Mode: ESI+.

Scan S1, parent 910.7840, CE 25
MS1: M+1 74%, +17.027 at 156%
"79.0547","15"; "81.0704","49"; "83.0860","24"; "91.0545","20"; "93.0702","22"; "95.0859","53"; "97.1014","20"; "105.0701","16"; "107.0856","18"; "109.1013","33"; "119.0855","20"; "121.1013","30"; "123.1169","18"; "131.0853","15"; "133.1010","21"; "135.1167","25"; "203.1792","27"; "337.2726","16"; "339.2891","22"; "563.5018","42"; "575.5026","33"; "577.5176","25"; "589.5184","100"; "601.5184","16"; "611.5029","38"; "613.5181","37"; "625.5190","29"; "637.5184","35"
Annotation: [M+NH4]+ of TG 55:6, C58H100O6 (rule-based lipid annotation). Observed at 16.3 min.
Peak assignments: 637.5184 = C42H69O4+ | 625.5190 = C41H69O4+ | 613.5181 = C40H69O4+ | 611.5029 = C40H67O4+ | 601.5184 = C39H69O4+ | 589.5184 = C38H69O4+ | 575.5026 = C37H67O4+ | 339.2891 = C21H39O3+ | 203.1792 = C15H23+ | 135.1167 = C10H15+ | 133.1010 = C10H13+ | 131.0853 = C10H11+ | 123.1169 = C9H15+ | 121.1013 = C9H13+ | 119.0855 = C9H11+ | 109.1013 = C8H13+ | 107.0856 = C8H11+ | 105.0701 = C8H9+ | 97.1014 = C7H13+ | 95.0859 = C7H11+ | 93.0702 = C7H9+ | 91.0545 = C7H7+ | 83.0860 = C6H11+ | 81.0704 = C6H9+ | 79.0547 = C6H7+

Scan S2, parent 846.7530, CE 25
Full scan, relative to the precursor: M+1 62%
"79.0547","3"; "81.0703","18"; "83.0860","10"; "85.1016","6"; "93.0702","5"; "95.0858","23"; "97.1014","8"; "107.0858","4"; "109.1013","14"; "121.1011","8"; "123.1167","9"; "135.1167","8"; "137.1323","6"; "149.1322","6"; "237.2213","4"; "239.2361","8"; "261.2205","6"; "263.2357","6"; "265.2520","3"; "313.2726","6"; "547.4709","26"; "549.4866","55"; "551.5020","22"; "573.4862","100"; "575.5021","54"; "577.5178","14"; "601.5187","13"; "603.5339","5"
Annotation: triacylglycerol; TG 50:3; C53H96O6; [M+NH4]+. Observed at 16.3 min.
Peak assignments: 603.5339 = C39H71O4+ | 601.5187 = C39H69O4+ | 577.5178 = C37H69O4+ | 575.5021 = C37H67O4+ | 549.4866 = C35H65O4+ | 547.4709 = C35H63O4+ | 237.2213 = C16H29O+ | 149.1322 = C11H17+ | 137.1323 = C10H17+ | 135.1167 = C10H15+ | 123.1167 = C9H15+ | 121.1011 = C9H13+ | 109.1013 = C8H13+ | 107.0858 = C8H11+ | 97.1014 = C7H13+ | 95.0858 = C7H11+ | 93.0702 = C7H9+ | 85.1016 = C6H13+ | 83.0860 = C6H11+ | 81.0703 = C6H9+

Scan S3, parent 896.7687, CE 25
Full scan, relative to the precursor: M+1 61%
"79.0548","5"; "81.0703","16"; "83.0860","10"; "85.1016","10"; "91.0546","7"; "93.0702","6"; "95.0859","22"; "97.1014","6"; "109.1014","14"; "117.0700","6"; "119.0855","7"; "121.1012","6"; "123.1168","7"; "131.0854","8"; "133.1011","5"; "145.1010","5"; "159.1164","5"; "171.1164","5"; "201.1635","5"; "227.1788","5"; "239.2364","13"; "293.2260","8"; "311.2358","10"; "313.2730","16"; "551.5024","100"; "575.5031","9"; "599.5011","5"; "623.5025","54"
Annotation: Level 3: TG 54:6 | C57H98O6 | [M+NH4]+. Observed at 16.3 min.
Peak assignments: 623.5025 = C41H67O4+ | 575.5031 = C37H67O4+ | 551.5024 = C35H67O4+ | 313.2730 = C19H37O3+ | 293.2260 = C22H29+ | 239.2364 = C16H31O+ | 201.1635 = C15H21+ | 171.1164 = C13H15+ | 159.1164 = C12H15+ | 145.1010 = C11H13+ | 133.1011 = C10H13+ | 131.0854 = C10H11+ | 123.1168 = C9H15+ | 121.1012 = C9H13+ | 119.0855 = C9H11+ | 117.0700 = C9H9+ | 109.1014 = C8H13+ | 97.1014 = C7H13+ | 95.0859 = C7H11+ | 93.0702 = C7H9+ | 91.0546 = C7H7+ | 85.1016 = C6H13+ | 83.0860 = C6H11+ | 81.0703 = C6H9+ | 79.0548 = C6H7+

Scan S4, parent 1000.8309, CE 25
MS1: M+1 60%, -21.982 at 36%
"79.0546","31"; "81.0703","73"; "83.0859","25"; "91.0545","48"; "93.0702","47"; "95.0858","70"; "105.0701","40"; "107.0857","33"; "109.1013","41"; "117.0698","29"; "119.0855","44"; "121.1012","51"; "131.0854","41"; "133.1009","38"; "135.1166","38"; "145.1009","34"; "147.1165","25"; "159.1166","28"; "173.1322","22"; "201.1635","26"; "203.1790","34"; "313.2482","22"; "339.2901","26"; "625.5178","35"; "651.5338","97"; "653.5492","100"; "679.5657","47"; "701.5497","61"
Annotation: [M+NH4]+ of TG 62:10, C65H106O6 (rule-based lipid annotation). Observed at 16.3 min.
Peak assignments: 701.5497 = C47H73O4+ | 679.5657 = C45H75O4+ | 653.5492 = C43H73O4+ | 651.5338 = C43H71O4+ | 625.5178 = C41H69O4+ | 339.2901 = C21H39O3+ | 203.1790 = C15H23+ | 201.1635 = C15H21+ | 173.1322 = C13H17+ | 159.1166 = C12H15+ | 147.1165 = C11H15+ | 145.1009 = C11H13+ | 135.1166 = C10H15+ | 133.1009 = C10H13+ | 131.0854 = C10H11+ | 121.1012 = C9H13+ | 119.0855 = C9H11+ | 117.0698 = C9H9+ | 109.1013 = C8H13+ | 107.0857 = C8H11+ | 105.0701 = C8H9+ | 95.0858 = C7H11+ | 93.0702 = C7H9+ | 91.0545 = C7H7+ | 83.0859 = C6H11+ | 81.0703 = C6H9+ | 79.0546 = C6H7+

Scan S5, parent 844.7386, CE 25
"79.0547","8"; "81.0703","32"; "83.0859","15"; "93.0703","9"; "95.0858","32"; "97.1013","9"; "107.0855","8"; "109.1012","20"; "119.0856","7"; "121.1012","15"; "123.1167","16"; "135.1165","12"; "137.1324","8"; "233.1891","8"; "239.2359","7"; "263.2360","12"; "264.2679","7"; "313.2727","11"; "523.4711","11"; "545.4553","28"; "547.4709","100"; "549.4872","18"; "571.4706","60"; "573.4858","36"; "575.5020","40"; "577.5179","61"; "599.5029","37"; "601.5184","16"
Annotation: [M+NH4]+ of TG 50:4, C53H94O6 (rule-based lipid annotation). Observed at 16.3 min.
Peak assignments: 601.5184 = C39H69O4+ | 599.5029 = C39H67O4+ | 577.5179 = C37H69O4+ | 549.4872 = C35H65O4+ | 547.4709 = C35H63O4+ | 545.4553 = C35H61O4+ | 523.4711 = C33H63O4+ | 137.1324 = C10H17+ | 135.1165 = C10H15+ | 123.1167 = C9H15+ | 121.1012 = C9H13+ | 119.0856 = C9H11+ | 109.1012 = C8H13+ | 107.0855 = C8H11+ | 97.1013 = C7H13+ | 95.0858 = C7H11+ | 93.0703 = C7H9+ | 83.0859 = C6H11+ | 81.0703 = C6H9+ | 79.0547 = C6H7+

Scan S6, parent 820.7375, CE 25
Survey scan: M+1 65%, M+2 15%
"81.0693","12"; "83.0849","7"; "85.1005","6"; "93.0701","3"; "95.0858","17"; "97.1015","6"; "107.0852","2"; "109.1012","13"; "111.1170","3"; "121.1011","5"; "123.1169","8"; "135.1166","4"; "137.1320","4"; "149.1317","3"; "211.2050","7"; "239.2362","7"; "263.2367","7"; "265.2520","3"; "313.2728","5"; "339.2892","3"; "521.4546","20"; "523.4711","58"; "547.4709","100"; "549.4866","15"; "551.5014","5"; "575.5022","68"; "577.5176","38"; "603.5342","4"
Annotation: Lipid: TG 48:2 (C51H94O6, [M+NH4]+). Observed at 16.3 min.
Peak assignments: 603.5342 = C39H71O4+ | 575.5022 = C37H67O4+ | 549.4866 = C35H65O4+ | 547.4709 = C35H63O4+ | 523.4711 = C33H63O4+ | 263.2367 = C18H31O+ | 137.1320 = C10H17+ | 135.1166 = C10H15+ | 123.1169 = C9H15+ | 121.1011 = C9H13+ | 109.1012 = C8H13+ | 97.1015 = C7H13+ | 95.0858 = C7H11+ | 85.1005 = C6H13+ | 83.0849 = C6H11+ | 81.0693 = C6H9+

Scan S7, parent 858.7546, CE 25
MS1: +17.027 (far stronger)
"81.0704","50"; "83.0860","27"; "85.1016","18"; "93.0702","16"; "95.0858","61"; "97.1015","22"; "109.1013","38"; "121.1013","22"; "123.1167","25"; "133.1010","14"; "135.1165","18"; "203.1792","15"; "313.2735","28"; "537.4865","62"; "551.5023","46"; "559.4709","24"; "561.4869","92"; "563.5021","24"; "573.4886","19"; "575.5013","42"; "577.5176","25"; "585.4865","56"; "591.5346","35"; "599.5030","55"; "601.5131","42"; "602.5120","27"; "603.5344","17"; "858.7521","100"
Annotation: Lipid: TG 51:4 (C54H96O6, [M+NH4]+). Observed at 16.3 min.
Peak assignments: 858.7521 = precursor | 603.5344 = C39H71O4+ | 599.5030 = C39H67O4+ | 591.5346 = C38H71O4+ | 585.4865 = C38H65O4+ | 573.4886 = C37H65O4+ | 563.5021 = C36H67O4+ | 561.4869 = C36H65O4+ | 559.4709 = C36H63O4+ | 551.5023 = C35H67O4+ | 537.4865 = C34H65O4+ | 313.2735 = C19H37O3+ | 203.1792 = C15H23+ | 135.1165 = C10H15+ | 133.1010 = C10H13+ | 123.1167 = C9H15+ | 121.1013 = C9H13+ | 109.1013 = C8H13+ | 97.1015 = C7H13+ | 95.0858 = C7H11+ | 93.0702 = C7H9+ | 85.1016 = C6H13+ | 83.0860 = C6H11+ | 81.0704 = C6H9+

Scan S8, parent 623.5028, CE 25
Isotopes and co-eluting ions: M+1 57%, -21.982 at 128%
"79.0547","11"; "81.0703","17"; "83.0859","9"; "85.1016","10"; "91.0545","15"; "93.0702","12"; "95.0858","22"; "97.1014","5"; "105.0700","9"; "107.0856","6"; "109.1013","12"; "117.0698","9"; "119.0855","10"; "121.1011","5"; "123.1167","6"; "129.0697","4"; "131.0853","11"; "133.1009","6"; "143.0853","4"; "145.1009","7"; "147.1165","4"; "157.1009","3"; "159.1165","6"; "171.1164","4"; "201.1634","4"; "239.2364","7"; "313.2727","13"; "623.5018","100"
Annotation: Ion C41H67O4+, likely [M+H-H2O]+ of C41H68O5; structure open. Class: Glycerolipids. Observed at 16.3 min.
Peak assignments: 623.5018 = precursor | 239.2364 = C16H31O+ | 201.1634 = C15H21+ | 171.1164 = C13H15+ | 159.1165 = C12H15+ | 157.1009 = C12H13+ | 147.1165 = C11H15+ | 145.1009 = C11H13+ | 143.0853 = C11H11+ | 133.1009 = C10H13+ | 131.0853 = C10H11+ | 129.0697 = C10H9+ | 123.1167 = C9H15+ | 121.1011 = C9H13+ | 119.0855 = C9H11+ | 117.0698 = C9H9+ | 109.1013 = C8H13+ | 107.0856 = C8H11+ | 105.0700 = C8H9+ | 97.1014 = C7H13+ | 95.0858 = C7H11+ | 93.0702 = C7H9+ | 91.0545 = C7H7+ | 85.1016 = C6H13+ | 83.0859 = C6H11+ | 81.0703 = C6H9+ | 79.0547 = C6H7+

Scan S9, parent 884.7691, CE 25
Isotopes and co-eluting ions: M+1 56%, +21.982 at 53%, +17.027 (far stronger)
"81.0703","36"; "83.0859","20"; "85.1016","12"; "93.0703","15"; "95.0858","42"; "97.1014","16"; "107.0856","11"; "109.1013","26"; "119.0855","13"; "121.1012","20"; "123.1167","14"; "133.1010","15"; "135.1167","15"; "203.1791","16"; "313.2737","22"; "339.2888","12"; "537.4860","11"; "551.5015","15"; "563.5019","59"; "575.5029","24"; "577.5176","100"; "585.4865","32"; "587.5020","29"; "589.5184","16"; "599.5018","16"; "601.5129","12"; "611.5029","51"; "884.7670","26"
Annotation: [M+NH4]+ of TG 53:5, C56H98O6 (rule-based lipid annotation). Observed at 16.3 min.
Peak assignments: 884.7670 = precursor | 611.5029 = C40H67O4+ | 589.5184 = C38H69O4+ | 585.4865 = C38H65O4+ | 575.5029 = C37H67O4+ | 339.2888 = C21H39O3+ | 313.2737 = C19H37O3+ | 203.1791 = C15H23+ | 135.1167 = C10H15+ | 133.1010 = C10H13+ | 123.1167 = C9H15+ | 121.1012 = C9H13+ | 119.0855 = C9H11+ | 109.1013 = C8H13+ | 107.0856 = C8H11+ | 97.1014 = C7H13+ | 95.0858 = C7H11+ | 93.0703 = C7H9+ | 85.1016 = C6H13+ | 83.0859 = C6H11+ | 81.0703 = C6H9+

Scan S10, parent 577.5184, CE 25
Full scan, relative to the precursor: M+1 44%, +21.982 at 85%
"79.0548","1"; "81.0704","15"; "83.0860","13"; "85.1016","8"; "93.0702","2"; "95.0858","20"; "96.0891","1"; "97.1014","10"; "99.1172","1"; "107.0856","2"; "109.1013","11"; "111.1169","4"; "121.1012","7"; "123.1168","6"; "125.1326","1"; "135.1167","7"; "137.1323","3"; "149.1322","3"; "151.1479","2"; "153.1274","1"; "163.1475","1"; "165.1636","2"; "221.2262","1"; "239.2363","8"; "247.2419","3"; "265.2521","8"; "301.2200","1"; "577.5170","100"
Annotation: Composition C37H69O4+; not identified further. Class: Glycerolipids. Observed at 16.3 min.
Peak assignments: 577.5170 = precursor | 265.2521 = C18H33O+ | 247.2419 = C18H31+ | 221.2262 = C16H29+ | 165.1636 = C12H21+ | 153.1274 = C10H17O+ | 151.1479 = C11H19+ | 149.1322 = C11H17+ | 137.1323 = C10H17+ | 135.1167 = C10H15+ | 125.1326 = C9H17+ | 123.1168 = C9H15+ | 121.1012 = C9H13+ | 111.1169 = C8H15+ | 109.1013 = C8H13+ | 107.0856 = C8H11+ | 99.1172 = C7H15+ | 97.1014 = C7H13+ | 95.0858 = C7H11+ | 93.0702 = C7H9+ | 85.1016 = C6H13+ | 83.0860 = C6H11+ | 81.0704 = C6H9+ | 79.0548 = C6H7+

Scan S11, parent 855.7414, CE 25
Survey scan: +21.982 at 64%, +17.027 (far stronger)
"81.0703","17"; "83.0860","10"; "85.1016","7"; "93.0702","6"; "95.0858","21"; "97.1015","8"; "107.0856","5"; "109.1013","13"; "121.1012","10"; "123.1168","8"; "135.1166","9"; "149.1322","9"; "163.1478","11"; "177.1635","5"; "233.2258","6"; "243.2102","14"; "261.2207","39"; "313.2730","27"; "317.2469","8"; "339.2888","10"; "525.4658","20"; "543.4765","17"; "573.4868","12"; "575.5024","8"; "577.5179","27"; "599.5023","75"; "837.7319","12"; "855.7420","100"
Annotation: Ion C55H99O6+, likely [M+H]+ of C55H98O6; structure open. Class: Glycerolipids. Observed at 16.3 min.
Peak assignments: 855.7420 = precursor | 837.7319 = C55H97O5+ loss of H2O | 599.5023 = C39H67O4+ | 577.5179 = C37H69O4+ | 575.5024 = C37H67O4+ | 573.4868 = C37H65O4+ | 543.4765 = C36H63O3+ | 525.4658 = C36H61O2+ | 339.2888 = C21H39O3+ | 317.2469 = C21H33O2+ | 313.2730 = C19H37O3+ | 243.2102 = C18H27+ | 177.1635 = C13H21+ | 163.1478 = C12H19+ | 149.1322 = C11H17+ | 135.1166 = C10H15+ | 123.1168 = C9H15+ | 121.1012 = C9H13+ | 109.1013 = C8H13+ | 107.0856 = C8H11+ | 97.1015 = C7H13+ | 95.0858 = C7H11+ | 93.0702 = C7H9+ | 85.1016 = C6H13+ | 83.0860 = C6H11+ | 81.0703 = C6H9+

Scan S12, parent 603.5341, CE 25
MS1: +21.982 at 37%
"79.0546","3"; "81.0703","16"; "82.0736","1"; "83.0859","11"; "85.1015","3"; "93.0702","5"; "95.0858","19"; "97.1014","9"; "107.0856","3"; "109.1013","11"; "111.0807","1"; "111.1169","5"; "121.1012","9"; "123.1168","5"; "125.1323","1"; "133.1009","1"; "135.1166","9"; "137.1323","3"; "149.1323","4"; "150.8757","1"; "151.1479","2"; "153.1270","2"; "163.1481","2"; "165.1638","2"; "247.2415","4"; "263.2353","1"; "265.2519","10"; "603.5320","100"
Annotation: Unassigned. Observed at 16.3 min.

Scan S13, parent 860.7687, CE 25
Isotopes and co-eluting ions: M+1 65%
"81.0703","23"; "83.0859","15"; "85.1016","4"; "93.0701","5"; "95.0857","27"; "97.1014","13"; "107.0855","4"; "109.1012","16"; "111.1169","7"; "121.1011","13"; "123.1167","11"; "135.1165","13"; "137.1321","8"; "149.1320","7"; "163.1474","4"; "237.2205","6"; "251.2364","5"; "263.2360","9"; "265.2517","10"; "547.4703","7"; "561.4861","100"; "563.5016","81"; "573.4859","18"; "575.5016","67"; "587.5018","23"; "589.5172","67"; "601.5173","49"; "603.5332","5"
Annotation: Level 3: TG 51:3 | C54H98O6 | [M+NH4]+. Observed at 16.4 min.
Peak assignments: 251.2364 = C17H31O+ | 149.1320 = C11H17+ | 137.1321 = C10H17+ | 135.1165 = C10H15+ | 123.1167 = C9H15+ | 121.1011 = C9H13+ | 111.1169 = C8H15+ | 109.1012 = C8H13+ | 107.0855 = C8H11+ | 97.1014 = C7H13+ | 95.0857 = C7H11+ | 93.0701 = C7H9+ | 85.1016 = C6H13+ | 83.0859 = C6H11+ | 81.0703 = C6H9+

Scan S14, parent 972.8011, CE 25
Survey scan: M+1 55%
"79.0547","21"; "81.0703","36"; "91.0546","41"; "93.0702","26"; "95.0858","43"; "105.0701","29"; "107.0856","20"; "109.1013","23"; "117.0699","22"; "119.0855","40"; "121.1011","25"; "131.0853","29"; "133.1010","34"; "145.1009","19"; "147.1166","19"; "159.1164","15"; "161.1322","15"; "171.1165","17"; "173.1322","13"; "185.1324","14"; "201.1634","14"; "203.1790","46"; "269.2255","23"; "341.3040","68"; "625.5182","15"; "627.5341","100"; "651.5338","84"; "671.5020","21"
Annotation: Lipid: TG 60:10 (C63H102O6, [M+NH4]+). Observed at 16.4 min.
Peak assignments: 671.5020 = C45H67O4+ | 651.5338 = C43H71O4+ | 627.5341 = C41H71O4+ | 625.5182 = C41H69O4+ | 203.1790 = C15H23+ | 201.1634 = C15H21+ | 185.1324 = C14H17+ | 173.1322 = C13H17+ | 171.1165 = C13H15+ | 161.1322 = C12H17+ | 159.1164 = C12H15+ | 147.1166 = C11H15+ | 145.1009 = C11H13+ | 133.1010 = C10H13+ | 131.0853 = C10H11+ | 121.1011 = C9H13+ | 119.0855 = C9H11+ | 117.0699 = C9H9+ | 109.1013 = C8H13+ | 107.0856 = C8H11+ | 105.0701 = C8H9+ | 95.0858 = C7H11+ | 93.0702 = C7H9+ | 91.0546 = C7H7+ | 81.0703 = C6H9+ | 79.0547 = C6H7+

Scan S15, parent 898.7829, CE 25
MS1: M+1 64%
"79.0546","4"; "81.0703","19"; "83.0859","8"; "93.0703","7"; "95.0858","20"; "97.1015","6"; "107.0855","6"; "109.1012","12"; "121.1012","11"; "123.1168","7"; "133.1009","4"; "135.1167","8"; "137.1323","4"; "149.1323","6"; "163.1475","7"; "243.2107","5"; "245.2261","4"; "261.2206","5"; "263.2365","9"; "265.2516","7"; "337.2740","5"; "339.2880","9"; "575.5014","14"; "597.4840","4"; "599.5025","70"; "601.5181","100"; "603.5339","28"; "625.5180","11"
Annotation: [M+NH4]+ of TG 54:5, C57H100O6 (rule-based lipid annotation). Observed at 16.4 min.
Peak assignments: 625.5180 = C41H69O4+ | 603.5339 = C39H71O4+ | 601.5181 = C39H69O4+ | 599.5025 = C39H67O4+ | 337.2740 = C21H37O3+ | 263.2365 = C18H31O+ | 245.2261 = C18H29+ | 243.2107 = C18H27+ | 163.1475 = C12H19+ | 149.1323 = C11H17+ | 137.1323 = C10H17+ | 135.1167 = C10H15+ | 123.1168 = C9H15+ | 121.1012 = C9H13+ | 109.1012 = C8H13+ | 107.0855 = C8H11+ | 97.1015 = C7H13+ | 95.0858 = C7H11+ | 93.0703 = C7H9+ | 83.0859 = C6H11+ | 81.0703 = C6H9+

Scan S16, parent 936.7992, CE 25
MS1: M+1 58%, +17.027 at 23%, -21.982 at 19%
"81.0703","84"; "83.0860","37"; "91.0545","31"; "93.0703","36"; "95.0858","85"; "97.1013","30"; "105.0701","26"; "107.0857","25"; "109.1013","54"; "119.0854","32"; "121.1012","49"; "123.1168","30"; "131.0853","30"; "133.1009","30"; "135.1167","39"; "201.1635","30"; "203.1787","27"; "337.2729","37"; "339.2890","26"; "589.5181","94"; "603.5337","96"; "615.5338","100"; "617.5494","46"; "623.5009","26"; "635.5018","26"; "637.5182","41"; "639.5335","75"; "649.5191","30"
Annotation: triacylglycerol; TG 57:7; C60H102O6; [M+NH4]+. Observed at 16.4 min.
Peak assignments: 649.5191 = C43H69O4+ | 639.5335 = C42H71O4+ | 637.5182 = C42H69O4+ | 617.5494 = C40H73O4+ | 615.5338 = C40H71O4+ | 603.5337 = C39H71O4+ | 589.5181 = C38H69O4+ | 339.2890 = C21H39O3+ | 201.1635 = C15H21+ | 135.1167 = C10H15+ | 133.1009 = C10H13+ | 131.0853 = C10H11+ | 123.1168 = C9H15+ | 121.1012 = C9H13+ | 119.0854 = C9H11+ | 109.1013 = C8H13+ | 107.0857 = C8H11+ | 105.0701 = C8H9+ | 97.1013 = C7H13+ | 95.0858 = C7H11+ | 93.0703 = C7H9+ | 91.0545 = C7H7+ | 83.0860 = C6H11+ | 81.0703 = C6H9+

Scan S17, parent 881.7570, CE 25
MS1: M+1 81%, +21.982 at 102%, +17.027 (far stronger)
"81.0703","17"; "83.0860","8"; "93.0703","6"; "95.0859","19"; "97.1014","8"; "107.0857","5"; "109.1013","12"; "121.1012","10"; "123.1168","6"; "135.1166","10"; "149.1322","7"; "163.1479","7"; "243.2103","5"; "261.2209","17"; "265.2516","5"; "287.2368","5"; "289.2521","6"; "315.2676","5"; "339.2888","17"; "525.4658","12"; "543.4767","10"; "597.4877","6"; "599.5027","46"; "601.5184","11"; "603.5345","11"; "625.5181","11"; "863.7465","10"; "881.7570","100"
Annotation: Ion C57H101O6+, likely [M+H]+ of C57H100O6; structure open. Class: Glycerolipids. Observed at 16.4 min.
Peak assignments: 881.7570 = precursor | 625.5181 = C41H69O4+ | 603.5345 = C39H71O4+ | 601.5184 = C39H69O4+ | 599.5027 = C39H67O4+ | 597.4877 = C39H65O4+ | 543.4767 = C36H63O3+ | 525.4658 = C36H61O2+ | 339.2888 = C21H39O3+ | 315.2676 = C22H35O+ | 289.2521 = C20H33O+ | 287.2368 = C20H31O+ | 261.2209 = C18H29O+ | 243.2103 = C18H27+ | 163.1479 = C12H19+ | 149.1322 = C11H17+ | 135.1166 = C10H15+ | 123.1168 = C9H15+ | 121.1012 = C9H13+ | 109.1013 = C8H13+ | 107.0857 = C8H11+ | 97.1014 = C7H13+ | 95.0859 = C7H11+ | 93.0703 = C7H9+ | 83.0860 = C6H11+ | 81.0703 = C6H9+

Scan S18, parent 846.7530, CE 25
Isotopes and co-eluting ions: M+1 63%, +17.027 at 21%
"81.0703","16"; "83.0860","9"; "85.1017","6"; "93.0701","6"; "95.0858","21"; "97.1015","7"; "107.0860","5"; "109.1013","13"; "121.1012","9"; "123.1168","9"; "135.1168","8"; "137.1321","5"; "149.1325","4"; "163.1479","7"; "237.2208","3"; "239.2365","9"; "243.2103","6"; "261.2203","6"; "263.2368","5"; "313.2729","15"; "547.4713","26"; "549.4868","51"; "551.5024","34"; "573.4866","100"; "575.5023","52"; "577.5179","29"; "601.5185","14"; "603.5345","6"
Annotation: Lipid: TG 50:3 (C53H96O6, [M+NH4]+). Observed at 16.4 min.
Peak assignments: 603.5345 = C39H71O4+ | 601.5185 = C39H69O4+ | 577.5179 = C37H69O4+ | 575.5023 = C37H67O4+ | 573.4866 = C37H65O4+ | 551.5024 = C35H67O4+ | 549.4868 = C35H65O4+ | 547.4713 = C35H63O4+ | 263.2368 = C18H31O+ | 243.2103 = C18H27+ | 239.2365 = C16H31O+ | 163.1479 = C12H19+ | 137.1321 = C10H17+ | 135.1168 = C10H15+ | 123.1168 = C9H15+ | 121.1012 = C9H13+ | 109.1013 = C8H13+ | 107.0860 = C8H11+ | 97.1015 = C7H13+ | 95.0858 = C7H11+ | 93.0701 = C7H9+ | 85.1017 = C6H13+ | 83.0860 = C6H11+ | 81.0703 = C6H9+

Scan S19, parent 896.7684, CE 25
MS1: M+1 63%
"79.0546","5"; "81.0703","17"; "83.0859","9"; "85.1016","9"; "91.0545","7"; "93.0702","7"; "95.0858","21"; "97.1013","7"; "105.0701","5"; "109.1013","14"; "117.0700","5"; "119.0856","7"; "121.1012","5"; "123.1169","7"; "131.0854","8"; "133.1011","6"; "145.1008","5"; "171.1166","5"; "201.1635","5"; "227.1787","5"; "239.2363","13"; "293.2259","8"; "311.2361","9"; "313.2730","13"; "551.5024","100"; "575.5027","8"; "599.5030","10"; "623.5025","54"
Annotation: Lipid: TG 54:6 (C57H98O6, [M+NH4]+). Observed at 16.4 min.
Peak assignments: 623.5025 = C41H67O4+ | 599.5030 = C39H67O4+ | 575.5027 = C37H67O4+ | 551.5024 = C35H67O4+ | 313.2730 = C19H37O3+ | 293.2259 = C22H29+ | 201.1635 = C15H21+ | 171.1166 = C13H15+ | 145.1008 = C11H13+ | 133.1011 = C10H13+ | 131.0854 = C10H11+ | 123.1169 = C9H15+ | 121.1012 = C9H13+ | 119.0856 = C9H11+ | 117.0700 = C9H9+ | 109.1013 = C8H13+ | 105.0701 = C8H9+ | 97.1013 = C7H13+ | 95.0858 = C7H11+ | 93.0702 = C7H9+ | 91.0545 = C7H7+ | 85.1016 = C6H13+ | 83.0859 = C6H11+ | 81.0703 = C6H9+ | 79.0546 = C6H7+

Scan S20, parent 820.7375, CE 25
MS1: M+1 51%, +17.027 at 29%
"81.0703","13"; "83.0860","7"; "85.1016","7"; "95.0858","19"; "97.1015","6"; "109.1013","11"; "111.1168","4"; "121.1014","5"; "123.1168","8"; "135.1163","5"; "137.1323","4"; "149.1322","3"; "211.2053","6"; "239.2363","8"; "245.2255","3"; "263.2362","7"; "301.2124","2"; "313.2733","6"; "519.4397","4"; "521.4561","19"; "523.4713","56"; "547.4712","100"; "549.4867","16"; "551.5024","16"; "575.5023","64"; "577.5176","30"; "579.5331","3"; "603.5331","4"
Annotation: [M+NH4]+ of TG 48:2, C51H94O6 (rule-based lipid annotation). Observed at 16.4 min.
Peak assignments: 575.5023 = C37H67O4+ | 551.5024 = C35H67O4+ | 549.4867 = C35H65O4+ | 547.4712 = C35H63O4+ | 523.4713 = C33H63O4+ | 521.4561 = C33H61O4+ | 313.2733 = C19H37O3+ | 211.2053 = C14H27O+ | 137.1323 = C10H17+ | 135.1163 = C10H15+ | 123.1168 = C9H15+ | 121.1014 = C9H13+ | 109.1013 = C8H13+ | 97.1015 = C7H13+ | 95.0858 = C7H11+ | 85.1016 = C6H13+ | 83.0860 = C6H11+ | 81.0703 = C6H9+

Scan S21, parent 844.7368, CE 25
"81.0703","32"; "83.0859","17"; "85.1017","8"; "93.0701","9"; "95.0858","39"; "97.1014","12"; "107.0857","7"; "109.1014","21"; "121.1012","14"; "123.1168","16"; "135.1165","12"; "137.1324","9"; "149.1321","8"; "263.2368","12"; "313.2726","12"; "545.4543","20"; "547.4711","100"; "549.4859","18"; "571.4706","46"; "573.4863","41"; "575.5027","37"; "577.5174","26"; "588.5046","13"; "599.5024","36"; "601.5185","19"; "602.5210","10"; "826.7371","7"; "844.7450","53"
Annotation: triacylglycerol; TG 50:4; C53H94O6; [M+NH4]+. Observed at 16.4 min.
Peak assignments: 844.7450 = precursor | 601.5185 = C39H69O4+ | 599.5024 = C39H67O4+ | 575.5027 = C37H67O4+ | 547.4711 = C35H63O4+ | 263.2368 = C18H31O+ | 149.1321 = C11H17+ | 137.1324 = C10H17+ | 135.1165 = C10H15+ | 123.1168 = C9H15+ | 121.1012 = C9H13+ | 109.1014 = C8H13+ | 107.0857 = C8H11+ | 97.1014 = C7H13+ | 95.0858 = C7H11+ | 93.0701 = C7H9+ | 85.1017 = C6H13+ | 83.0859 = C6H11+ | 81.0703 = C6H9+

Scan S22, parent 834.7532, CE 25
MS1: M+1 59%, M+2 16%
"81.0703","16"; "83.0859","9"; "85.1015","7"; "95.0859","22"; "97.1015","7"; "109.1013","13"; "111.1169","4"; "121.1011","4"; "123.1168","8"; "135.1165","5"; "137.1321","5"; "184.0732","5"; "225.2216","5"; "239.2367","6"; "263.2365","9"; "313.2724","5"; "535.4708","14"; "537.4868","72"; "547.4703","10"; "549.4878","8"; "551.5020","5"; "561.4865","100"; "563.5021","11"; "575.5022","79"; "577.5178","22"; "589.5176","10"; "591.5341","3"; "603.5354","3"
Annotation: Level 3: TG 49:2 | C52H96O6 | [M+NH4]+. Observed at 16.4 min.
Peak assignments: 577.5178 = C37H69O4+ | 575.5022 = C37H67O4+ | 563.5021 = C36H67O4+ | 561.4865 = C36H65O4+ | 549.4878 = C35H65O4+ | 537.4868 = C34H65O4+ | 263.2365 = C18H31O+ | 239.2367 = C16H31O+ | 225.2216 = C15H29O+ | 137.1321 = C10H17+ | 135.1165 = C10H15+ | 123.1168 = C9H15+ | 121.1011 = C9H13+ | 109.1013 = C8H13+ | 97.1015 = C7H13+ | 95.0859 = C7H11+ | 85.1015 = C6H13+ | 83.0859 = C6H11+ | 81.0703 = C6H9+

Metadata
Acquired on: Thermo Q Exactive Plus Orbitrap
Study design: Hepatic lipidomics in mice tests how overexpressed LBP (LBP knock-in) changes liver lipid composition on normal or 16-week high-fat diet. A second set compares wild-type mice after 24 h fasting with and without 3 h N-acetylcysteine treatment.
Sample: run type: pooled QC; method: positive mode, reversed phase C18; material: Liver; chromatography: Reversed phase; ACQUITY UPLC CSH C18 (100 x 2.1mm,1.7um)
Project: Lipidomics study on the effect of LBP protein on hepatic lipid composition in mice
